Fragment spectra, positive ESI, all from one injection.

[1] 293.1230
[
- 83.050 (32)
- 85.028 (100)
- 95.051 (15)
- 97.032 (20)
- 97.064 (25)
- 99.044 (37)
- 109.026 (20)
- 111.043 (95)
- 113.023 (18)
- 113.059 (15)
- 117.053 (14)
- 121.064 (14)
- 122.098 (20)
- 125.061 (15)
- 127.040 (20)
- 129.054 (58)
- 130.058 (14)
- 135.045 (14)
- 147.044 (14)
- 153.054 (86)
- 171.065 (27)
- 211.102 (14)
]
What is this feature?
Composition C12H21O8+; not identified further. Elutes at 342 s.
Peak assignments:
83.050: C5H7O+
85.028: C4H5O2+
97.064: C6H9O+
99.044: C5H7O2+
111.043: C6H7O2+
113.023: C5H5O3+
113.059: C6H9O2+
117.053: C5H9O3+
121.064: C8H9O+
125.061: C7H9O2+
129.054: C6H9O3+
135.045: C8H7O2+
147.044: C9H7O2+
153.054: C8H9O3+
171.065: C8H11O4+

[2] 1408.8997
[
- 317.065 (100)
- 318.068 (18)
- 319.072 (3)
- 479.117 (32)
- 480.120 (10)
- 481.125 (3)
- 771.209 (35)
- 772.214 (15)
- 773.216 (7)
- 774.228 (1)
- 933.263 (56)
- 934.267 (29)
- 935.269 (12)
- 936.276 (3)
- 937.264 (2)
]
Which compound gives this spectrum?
No confident match or formula. Elutes at 289 s.

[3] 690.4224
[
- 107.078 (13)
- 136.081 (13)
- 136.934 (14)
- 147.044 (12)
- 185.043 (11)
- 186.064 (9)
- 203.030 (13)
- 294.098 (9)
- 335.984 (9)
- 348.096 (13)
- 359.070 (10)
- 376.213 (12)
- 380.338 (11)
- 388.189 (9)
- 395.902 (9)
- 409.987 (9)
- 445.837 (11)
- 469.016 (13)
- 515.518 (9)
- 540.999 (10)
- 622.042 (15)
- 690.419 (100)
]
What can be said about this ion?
Not annotated. Elutes at 392 s.

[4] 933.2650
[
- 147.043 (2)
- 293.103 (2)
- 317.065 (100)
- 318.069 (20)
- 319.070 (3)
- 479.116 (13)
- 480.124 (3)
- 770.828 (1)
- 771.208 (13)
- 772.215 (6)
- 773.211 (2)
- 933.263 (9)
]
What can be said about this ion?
Level 2: Petunidin-3-coumaroyl rutinoside-5-glucoside | C43H49O23 | [M]+ | COc1cc(-c2[o+]c3cc(O)cc(OC4OC(CO)C(O)C(O)C4O)c3cc2OC2OC(COC3OC(C)C(OC(=O)C=Cc4ccc(O)cc4)C(O)C3O)C(O)C(O)C2O)cc(O)c1O A positional isomer or stereoisomer could give the same spectrum. (Phenylpropanoids and polyketides > Flavonoids). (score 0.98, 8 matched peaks). Elutes at 318 s.
Peak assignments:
317.065: C16H13O7+
479.116: C22H23O12+
771.208: C37H39O18+
933.263: C43H49O23+ (precursor)

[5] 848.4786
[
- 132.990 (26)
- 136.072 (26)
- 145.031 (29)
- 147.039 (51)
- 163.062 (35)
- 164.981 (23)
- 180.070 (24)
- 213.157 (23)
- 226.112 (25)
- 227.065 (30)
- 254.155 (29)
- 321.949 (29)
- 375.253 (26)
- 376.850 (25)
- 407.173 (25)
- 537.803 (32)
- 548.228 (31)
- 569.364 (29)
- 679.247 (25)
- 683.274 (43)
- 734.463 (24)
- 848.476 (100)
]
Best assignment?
No confident match or formula. Elutes at 360 s.

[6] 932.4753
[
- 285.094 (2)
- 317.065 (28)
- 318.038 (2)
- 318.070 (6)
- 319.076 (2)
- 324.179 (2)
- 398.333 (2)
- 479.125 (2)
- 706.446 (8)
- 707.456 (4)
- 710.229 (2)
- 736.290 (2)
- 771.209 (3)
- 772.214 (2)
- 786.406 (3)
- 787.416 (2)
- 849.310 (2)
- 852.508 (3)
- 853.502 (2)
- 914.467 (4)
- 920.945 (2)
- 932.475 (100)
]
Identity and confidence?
No annotation. Elutes at 348 s.

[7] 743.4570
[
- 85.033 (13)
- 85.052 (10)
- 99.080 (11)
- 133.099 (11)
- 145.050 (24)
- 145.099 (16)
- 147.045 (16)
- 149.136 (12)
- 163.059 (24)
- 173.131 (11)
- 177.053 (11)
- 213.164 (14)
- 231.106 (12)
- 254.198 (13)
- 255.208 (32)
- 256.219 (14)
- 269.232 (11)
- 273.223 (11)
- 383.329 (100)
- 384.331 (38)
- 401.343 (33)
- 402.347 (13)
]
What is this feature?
Composition C39H67O13+; not identified further. Elutes at 334 s.
Ranked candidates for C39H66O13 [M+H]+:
CC(CO)CCC1OC2CC3C4CCC5CC(OC6OC(CO)C(O)C(O)C6OC6OC(CO)C(O)C(O)C6O)CCC5(C)C4CCC3(C)C2C1C, p=4%
CC(C)CCC(O)C(C)C1C(OC2OC(CO)C(O)C(O)C2O)CC2C3CC=C4CC(OC5OC(CO)C(O)C(O)C5O)CCC4(C)C3CCC21C, p=3%
CC(C)CCCC(C)C1C(OC2OC(CO)C(O)C(O)C2O)CC2C3CC=C4CC(OC5OC(CO)C(O)C(O)C5O)CCC4(C)C3CC(O)C21C, p=3%
other, p=90%
Peak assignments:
99.080: C6H11O+
145.050: C6H9O4+
147.045: C9H7O2+
163.059: C6H11O5+
177.053: C10H9O3+
213.164: C16H21+
256.219: C19H28+•
383.329: C27H43O+
401.343: C27H45O2+

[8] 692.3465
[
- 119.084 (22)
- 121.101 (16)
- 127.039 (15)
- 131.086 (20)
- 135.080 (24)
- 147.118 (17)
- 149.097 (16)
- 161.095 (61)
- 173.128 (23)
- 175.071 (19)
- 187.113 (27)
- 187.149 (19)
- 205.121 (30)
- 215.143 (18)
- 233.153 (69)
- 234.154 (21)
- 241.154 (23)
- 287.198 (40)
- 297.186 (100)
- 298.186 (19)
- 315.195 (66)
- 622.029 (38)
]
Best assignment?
Ion C32H54NO15+, likely [M+NH4]+ of C32H50O15; structure open. Elutes at 355 s.
Peak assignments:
121.101: C9H13+
127.039: C6H7O3+
131.086: C10H11+
135.080: C9H11O+
149.097: C10H13O+
161.095: C11H13O+
187.113: C13H15O+
187.149: C14H19+
205.121: C13H17O2+
215.143: C15H19O+
233.153: C15H21O2+
287.198: C19H27O2+
297.186: C20H25O2+
298.186: C12H28NO7+
315.195: C20H27O3+

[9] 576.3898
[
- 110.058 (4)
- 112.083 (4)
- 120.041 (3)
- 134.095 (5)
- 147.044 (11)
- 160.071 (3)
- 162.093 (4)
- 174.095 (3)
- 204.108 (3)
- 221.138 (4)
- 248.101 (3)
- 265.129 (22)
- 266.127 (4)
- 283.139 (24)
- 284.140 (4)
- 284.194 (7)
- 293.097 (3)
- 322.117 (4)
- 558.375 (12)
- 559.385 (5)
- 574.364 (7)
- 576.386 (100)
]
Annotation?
Unassigned. Elutes at 315 s.

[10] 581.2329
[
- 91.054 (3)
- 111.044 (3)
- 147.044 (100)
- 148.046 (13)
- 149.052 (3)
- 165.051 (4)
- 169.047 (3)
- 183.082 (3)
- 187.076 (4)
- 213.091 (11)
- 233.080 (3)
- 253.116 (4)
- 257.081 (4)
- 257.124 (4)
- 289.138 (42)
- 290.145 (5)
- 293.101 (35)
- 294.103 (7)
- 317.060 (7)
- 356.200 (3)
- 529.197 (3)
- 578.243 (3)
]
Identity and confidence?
Unknown. Elutes at 287 s.

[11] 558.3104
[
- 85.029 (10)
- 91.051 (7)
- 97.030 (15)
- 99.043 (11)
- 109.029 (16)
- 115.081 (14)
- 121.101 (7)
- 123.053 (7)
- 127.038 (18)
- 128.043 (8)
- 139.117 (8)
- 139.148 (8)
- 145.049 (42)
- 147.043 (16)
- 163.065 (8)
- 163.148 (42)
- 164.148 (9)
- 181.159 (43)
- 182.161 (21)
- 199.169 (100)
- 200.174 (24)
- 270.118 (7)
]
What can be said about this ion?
Ion C24H48NO13+, likely [M+NH4]+ of C24H44O13; structure open. Elutes at 327 s.
Peak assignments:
85.029: C4H5O2+
99.043: C5H7O2+
109.029: C6H5O2+
121.101: C9H13+
127.038: C6H7O3+
139.148: C10H19+
145.049: C6H9O4+
147.043: C9H7O2+
163.148: C12H19+
181.159: C12H21O+
199.169: C12H23O2+
270.118: C9H20NO8+

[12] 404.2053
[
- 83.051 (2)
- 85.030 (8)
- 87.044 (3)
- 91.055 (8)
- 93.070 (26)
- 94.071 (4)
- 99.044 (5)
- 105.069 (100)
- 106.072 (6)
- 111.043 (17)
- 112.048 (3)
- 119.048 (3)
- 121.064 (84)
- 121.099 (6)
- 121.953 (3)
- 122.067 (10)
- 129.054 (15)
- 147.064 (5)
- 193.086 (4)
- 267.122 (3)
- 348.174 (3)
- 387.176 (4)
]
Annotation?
Ion C22H30NO6+, likely [M+NH4]+ of C22H26O6; structure open. Elutes at 436 s.
Ranked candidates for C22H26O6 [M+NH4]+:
Cc1ccc(C2OC3COC(c4ccc(C)cc4)OC3C(C(O)CO)O2)cc1, p=46%
Cc1ccc(C2OCC(C(O)C(O)C3COC(c4ccc(C)cc4)O3)O2)cc1, p=8%
Cc1ccccc1C1OC2COC(c3ccccc3C)OC2C(C(O)CO)O1, p=5%
Cc1ccc(C2OCC(C3OC(c4ccc(C)cc4)OC3C(O)CO)O2)cc1, p=5%
other, p=36%
Peak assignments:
91.055: C7H7+
93.070: C7H9+
99.044: C5H7O2+
105.069: C8H9+
111.043: C6H7O2+
121.064: C8H9O+
129.054: C6H9O3+
147.064: C6H11O4+

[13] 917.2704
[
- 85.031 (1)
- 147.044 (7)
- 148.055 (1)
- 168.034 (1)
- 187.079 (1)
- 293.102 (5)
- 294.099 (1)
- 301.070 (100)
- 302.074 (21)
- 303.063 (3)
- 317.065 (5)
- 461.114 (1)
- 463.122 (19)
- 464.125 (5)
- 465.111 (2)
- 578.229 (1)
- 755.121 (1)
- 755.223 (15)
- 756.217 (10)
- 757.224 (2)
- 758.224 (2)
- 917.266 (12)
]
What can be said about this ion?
Level 2: C43H49O22 | [M]+ | c1(O)c(O)cc(-c2[o+]c3cccc(OC4OC(CO)C(O)C(O)C4O)c3cc2OC2OC(COC3OC(C)C(OC(=O)C=Cc4ccc(O)cc4)C(O)C3O)C(O)C(O)C2O)cc1OC A positional isomer or stereoisomer could give the same spectrum. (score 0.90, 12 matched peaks). Elutes at 296 s.
Peak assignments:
147.044: C9H7O2+
293.102: C15H17O6+
301.070: C16H13O6+
317.065: C16H13O7+
463.122: C22H23O11+
917.266: C43H49O22+ (precursor)

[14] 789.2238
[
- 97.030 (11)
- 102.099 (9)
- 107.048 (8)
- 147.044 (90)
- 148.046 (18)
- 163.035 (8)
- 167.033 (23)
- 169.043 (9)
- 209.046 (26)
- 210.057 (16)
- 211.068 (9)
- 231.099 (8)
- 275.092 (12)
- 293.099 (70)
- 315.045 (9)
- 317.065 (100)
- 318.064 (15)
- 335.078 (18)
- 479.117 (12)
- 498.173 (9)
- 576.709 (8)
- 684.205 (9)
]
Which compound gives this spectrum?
Ion C37H41O19+, likely [M+H]+ of C37H40O19; structure open. Elutes at 293 s.
Peak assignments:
147.044: C9H7O2+
167.033: C8H7O4+
275.092: C15H15O5+
293.099: C15H17O6+
317.065: C16H13O7+
335.078: C16H15O8+
479.117: C22H23O12+

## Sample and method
Species: Solanum tuberosum
Mass spectrometer: maXis Impact
Study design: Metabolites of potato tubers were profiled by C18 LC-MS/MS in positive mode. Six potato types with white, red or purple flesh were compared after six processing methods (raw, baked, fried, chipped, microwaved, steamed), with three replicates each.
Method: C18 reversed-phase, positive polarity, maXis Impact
Flesh color: Purple
Material: potato tuber
Treatment: Chips
Strain: Purple Majesty
Dataset: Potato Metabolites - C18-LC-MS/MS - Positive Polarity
